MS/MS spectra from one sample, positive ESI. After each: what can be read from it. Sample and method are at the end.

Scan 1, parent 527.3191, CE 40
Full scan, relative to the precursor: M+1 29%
++++ 50-100%: 527.319 [precursor] | ++ 4-15%: 347.255 [C20H36NaO3+], 365.266 [C20H38NaO4+] | + 0-4%: 111.081 [C7H11O+], 185.042 [C6H10NaO5+], 203.053 [C6H12NaO6+], 227.053 [C8H12NaO6+], 300.959, 465.321 [C25H46NaO6+], 509.306
Identity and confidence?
C26H48NaO9+; most likely C26H48O9 as [M+Na]+. No structure assigned. RT = 370 s

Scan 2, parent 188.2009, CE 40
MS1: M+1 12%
++++ 50-100%: 58.066 [C3H8N+], 76.076 [C3H10NO+], 188.201 [precursor] | +++ 15-50%: 57.071 [C4H9+], 71.086 [C5H11+] | + 0-4%: 59.050, 146.060
Identity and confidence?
C11H26NO+; most likely C11H25NO as [M+H]+. No structure assigned. RT = 370 s

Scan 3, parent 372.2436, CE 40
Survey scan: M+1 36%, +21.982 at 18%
++++ 50-100%: 372.243 [precursor] | +++ 15-50%: 356.212 [C24H26N3+] | ++ 4-15%: 357.217 | + 0-4%: 251.155 [C17H19N2+], 328.193
Which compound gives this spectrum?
Ion formula C25H30N3+; adduct and structure open. RT = 371 s

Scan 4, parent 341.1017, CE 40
++++ 50-100%: 323.091 [C19H15O5+] | +++ 15-50%: 109.065 [C7H9O+], 213.952, 235.076 [C16H11O2+], 263.071 [C17H11O3+], 295.096 [C18H15O4+], 341.100 [precursor] | ++ 4-15%: 69.071 [C5H9+], 81.071 [C6H9+], 95.086 [C7H11+], 111.081 [C7H11O+], 121.102, 220.052 [C15H8O2+•], 265.050 [C16H9O4+], 280.072, 308.068 [C18H12O5+•], 323.260, 324.095
What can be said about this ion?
C19H17O6+; most likely C19H16O6 as [M+H]+. No structure assigned. RT = 374 s

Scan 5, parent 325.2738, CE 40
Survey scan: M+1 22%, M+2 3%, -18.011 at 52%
++++ 50-100%: 325.273 [precursor] | +++ 15-50%: 55.055 [C4H7+], 69.071 [C5H9+], 81.070 [C6H9+], 83.086 [C6H11+], 93.070 [C7H9+], 95.050 [C6H7O+], 95.086 [C7H11+], 107.086 [C8H11+], 109.065 [C7H9O+], 109.101 [C8H13+], 121.101 [C9H13+], 123.117 [C9H15+], 307.262 | ++ 4-15%: 111.081 [C7H11O+], 135.117 [C10H15+], 149.133 [C11H17+], 289.252 [C20H33O+]
Annotation?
Level 3: related to FA 20:3;O2, with +H2 -O (-13.9793 Da). Formula C20H36O3, [M+H]+. Likely change: a carbonyl reduced to CH2. The link is tentative. RT = 376 s

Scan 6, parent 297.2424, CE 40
++++ 50-100%: 81.070 [C6H9+], 95.086 [C7H11+], 279.157, 279.232 [C18H31O2+] | +++ 15-50%: 55.055 [C4H7+], 67.055 [C5H7+], 69.071 [C5H9+], 79.055 [C6H7+], 93.070 [C7H9+], 107.086 [C8H11+], 109.101 [C8H13+], 121.101 [C9H13+], 261.221 [C18H29O+], 266.999, 283.030, 297.244 [precursor] | ++ 4-15%: 123.117 [C9H15+], 135.117 [C10H15+]
Best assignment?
Ion formula C18H33O3+; adduct and structure open. RT = 377 s

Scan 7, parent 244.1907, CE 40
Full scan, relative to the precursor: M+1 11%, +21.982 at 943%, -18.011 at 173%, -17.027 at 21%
++++ 50-100%: 226.180 [C13H24NO2+] | +++ 15-50%: 180.175 [C12H22N+], 213.998 | ++ 4-15%: 55.055 [C4H7+], 62.982, 67.055 [C5H7+], 69.071 [C5H9+], 81.071 [C6H9+], 83.086 [C6H11+], 93.070 [C7H9+], 95.086 [C7H11+], 97.102 [C7H13+], 107.086 [C8H11+], 121.101 [C9H13+], 163.148 [C12H19+], 181.159 [C12H21O+], 198.185 [C12H24NO+], 227.184
Identity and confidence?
C13H26NO3+; most likely C13H25NO3 as [M+H]+. No structure assigned. RT = 378 s.
Possible structures for C13H25NO3 [M+H]+ (probability): 13-amino-13-oxotridecanoic acid, NC(=O)CCCCCCCCCCCC(=O)O (in silico) 21%; other 79%

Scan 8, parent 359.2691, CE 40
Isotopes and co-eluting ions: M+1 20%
++++ 50-100%: 359.268 [precursor] | +++ 15-50%: 72.081 [C4H10N+], 342.243 [C22H32NO2+] | ++ 4-15%: 67.055 [C5H7+], 70.066 [C4H8N+], 79.055 [C6H7+], 81.071 [C6H9+], 91.055 [C7H7+], 93.070 [C7H9+], 121.101 [C9H13+], 145.065 [C10H9O+], 147.081 [C10H11O+], 159.081 [C11H11O+], 173.096 [C12H13O+], 175.076 [C11H11O2+], 201.091 [C13H13O2+], 243.175 [C17H23O+], 271.169 [C18H23O2+]
Which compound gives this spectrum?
Best ion formula, uncertain: C22H35N2O2+. RT = 381 s

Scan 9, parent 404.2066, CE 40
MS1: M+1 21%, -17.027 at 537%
++++ 50-100%: 105.070 [C8H9+] | +++ 15-50%: 93.070 [C7H9+], 121.065 [C8H9O+] | ++ 4-15%: 69.034 [C4H5O+], 83.050 [C5H7O+], 106.073, 111.044 [C6H7O2+], 129.055 [C6H9O3+], 136.062, 147.066 [C6H11O4+], 267.123 [C14H19O5+], 268.100, 387.179 | + 0-4%: 57.034, 81.034, 85.029, 119.049
Annotation?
Ion formula C22H30NO6+; adduct and structure open. RT = 381 s

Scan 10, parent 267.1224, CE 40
++++ 50-100%: 121.065 [C8H9O+] | +++ 15-50%: 57.034 [C3H5O+], 61.029 [C2H5O2+], 69.034 [C4H5O+], 83.050 [C5H7O+], 85.029 [C4H5O2+], 93.070 [C7H9+], 129.055 [C6H9O3+], 147.065 [C6H11O4+] | ++ 4-15%: 55.055 [C4H7+], 81.034 [C5H5O+], 91.040 [C3H7O3+], 91.055 [C7H7+], 105.070 [C8H9+], 107.049 [C7H7O+], 111.044 [C6H7O2+], 215.925, 235.131
Which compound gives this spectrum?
Ion formula C14H19O5+; adduct and structure open. RT = 382 s.
Possible structures for C14H20O6 [M+H-H2O]+ (probability): Cc1ccc(C2OC(CO)C(O)C(C(O)CO)O2)cc1 6%; Cc1ccc(C2OCC(O)C(C(O)C(O)CO)O2)cc1 6%; other 88%

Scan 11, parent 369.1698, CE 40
++++ 50-100%: 105.070 [C8H9+] | ++ 4-15%: 56.966, 213.080, 229.075, 269.106, 333.173, 351.184 | + 0-4%: 69.034, 79.055, 106.073, 119.049, 199.064, 207.066, 211.064, 241.111, 247.086, 251.095, 287.116
Identity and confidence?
Ion formula C22H25O5+; adduct and structure open. This ion alone may not settle the call. RT = 383 s

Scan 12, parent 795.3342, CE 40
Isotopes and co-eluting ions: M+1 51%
++++ 50-100%: 409.162 [C22H26NaO6+] | +++ 15-50%: 219.102 [C13H15O3+], 219.124, 300.935, 300.989 | ++ 4-15%: 146.127, 161.051, 178.021, 263.294, 282.134, 450.297, 454.959, 615.745, 709.264, 747.955
Annotation?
C44H52NaO12+; most likely C22H26O6 as [2M+Na]+. No structure assigned. This ion alone may not settle the call. RT = 383 s

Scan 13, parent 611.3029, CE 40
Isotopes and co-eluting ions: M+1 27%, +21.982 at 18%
++++ 50-100%: 611.302 [precursor] | +++ 15-50%: 289.054 [C9H14NaO9+] | ++ 4-15%: 245.063 [C8H14NaO7+], 300.967, 345.239, 363.251 [C20H36NaO4+], 567.310 | + 0-4%: 51.006, 67.920, 67.924, 183.036, 203.053 [C6H12NaO6+], 343.930, 525.303
What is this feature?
C29H48NaO12+; most likely C29H48O12 as [M+Na]+. No structure assigned. RT = 384 s

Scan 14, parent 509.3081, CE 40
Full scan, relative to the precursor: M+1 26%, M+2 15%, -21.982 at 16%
++++ 50-100%: 509.309 [precursor] | +++ 15-50%: 347.256 [C20H36NaO3+] | ++ 4-15%: 185.042 [C6H10NaO5+] | + 0-4%: 55.055 [C4H7+], 64.978, 69.070 [C5H9+], 81.070 [C6H9+], 93.070 [C7H9+], 95.085, 105.070 [C8H9+], 111.081, 139.112 [C9H15O+], 300.951, 348.259, 373.197, 389.031, 447.307, 491.301 [C26H44NaO7+]
Identity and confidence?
C26H46NaO8+; most likely C26H46O8 as [M+Na]+. No structure assigned. RT = 385 s

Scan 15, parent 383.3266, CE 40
++++ 50-100%: 365.316 [C22H41N2O2+] | +++ 15-50%: 72.081 [C4H10N+], 348.290 [C22H38NO2+], 383.324 [precursor] | ++ 4-15%: 55.055 [C4H7+], 67.055 [C5H7+], 70.066 [C4H8N+], 79.055 [C6H7+], 81.070 [C6H9+], 91.055 [C7H7+], 93.070 [C7H9+], 95.086 [C7H11+], 105.070 [C8H9+], 109.101 [C8H13+], 365.269, 366.321 | + 0-4%: 109.065, 121.101
Which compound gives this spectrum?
C22H43N2O3+; most likely C22H42N2O3 as [M+H]+. No structure assigned. RT = 387 s

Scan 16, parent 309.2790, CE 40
++++ 50-100%: 55.055 [C4H7+], 69.071 [C5H9+], 81.070 [C6H9+], 83.050 [C5H7O+], 95.086 [C7H11+], 291.196, 291.268 [C20H35O+] | +++ 15-50%: 67.055 [C5H7+], 79.055 [C6H7+], 83.086 [C6H11+], 93.070 [C7H9+], 105.070 [C8H9+], 107.086 [C8H11+], 109.102 [C8H13+], 119.086 [C9H11+], 121.101 [C9H13+], 123.117 [C9H15+], 133.102 [C10H13+]
What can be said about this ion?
Ion formula C20H37O2+; adduct and structure open. RT = 387 s

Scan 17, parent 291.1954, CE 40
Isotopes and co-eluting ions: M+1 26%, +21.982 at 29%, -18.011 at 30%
++++ 50-100%: 291.194 [precursor] | +++ 15-50%: 55.055 [C4H7+], 67.055 [C5H7+], 69.071 [C5H9+], 79.055 [C6H7+], 81.070 [C6H9+], 93.070 [C7H9+], 95.086 [C7H11+], 109.101 [C8H13+], 119.086 [C9H11+], 135.081 [C9H11O+], 273.185 [C18H25O2+] | ++ 4-15%: 83.086 [C6H11+], 91.055 [C7H7+], 105.070 [C8H9+], 107.086 [C8H11+], 131.086 [C10H11+], 145.101 [C11H13+]
What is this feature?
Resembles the [M+H-H2O]+ spectrum of FA 18:3;O2 (m/z 293.2111); the precursor differs by -H2. Ion formula C18H27O3+. Treat the relationship as a lead only. RT = 387 s

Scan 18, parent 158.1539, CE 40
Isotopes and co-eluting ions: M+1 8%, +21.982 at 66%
++++ 50-100%: 158.154 [precursor] | +++ 15-50%: 102.092 [C5H12NO+] | ++ 4-15%: 57.071 [C4H9+] | + 0-4%: 90.977, 103.095, 116.107, 131.086
What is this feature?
C9H20NO+; most likely C9H19NO as [M+H]+. No structure assigned. RT = 388 s

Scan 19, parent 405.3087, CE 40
++++ 50-100%: 405.308 [precursor] | +++ 15-50%: 105.070 [C8H9+] | ++ 4-15%: 106.074, 121.065 [C8H9O+], 122.068 | + 0-4%: 69.034 [C4H5O+], 85.029 [C4H5O2+], 93.070 [C7H9+], 94.074, 129.055 [C6H9O3+], 147.065, 148.069, 226.068, 268.126, 286.097, 373.199, 387.248, 388.182
Annotation?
C22H42N2NaO3+; most likely C22H42N2O3 as [M+Na]+. No structure assigned. This ion alone may not settle the call. RT = 388 s

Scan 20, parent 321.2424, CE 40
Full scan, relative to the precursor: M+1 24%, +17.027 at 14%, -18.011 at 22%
++++ 50-100%: 107.086 [C8H11+], 153.091 [C9H13O2+], 321.243 [precursor] | +++ 15-50%: 67.055 [C5H7+], 69.071 [C5H9+], 81.070 [C6H9+], 83.086 [C6H11+], 93.070 [C7H9+], 95.086 [C7H11+], 109.101 [C8H13+], 125.060 [C7H9O2+], 135.080 [C9H11O+], 137.096 [C9H13O+], 199.097, 303.232 [C20H31O2+] | ++ 4-15%: 119.086 [C9H11+], 121.101 [C9H13+], 125.096 [C8H13O+]
What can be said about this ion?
Ion formula C20H33O3+; adduct and structure open. RT = 389 s

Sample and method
Organism: Triticum aestivum
Mass spectrometer: Thermo Q Exactive HF-X Orbitrap
Sample: strain: Zhoumai 22; extract: 80% methanol; method: positive polarity, C18; material: grain; sample source: wheat grains; chromatography: Reversed phase; Thermo Hypersil GOLD C18 (100 x 2.1mm, 1.9um)
Title: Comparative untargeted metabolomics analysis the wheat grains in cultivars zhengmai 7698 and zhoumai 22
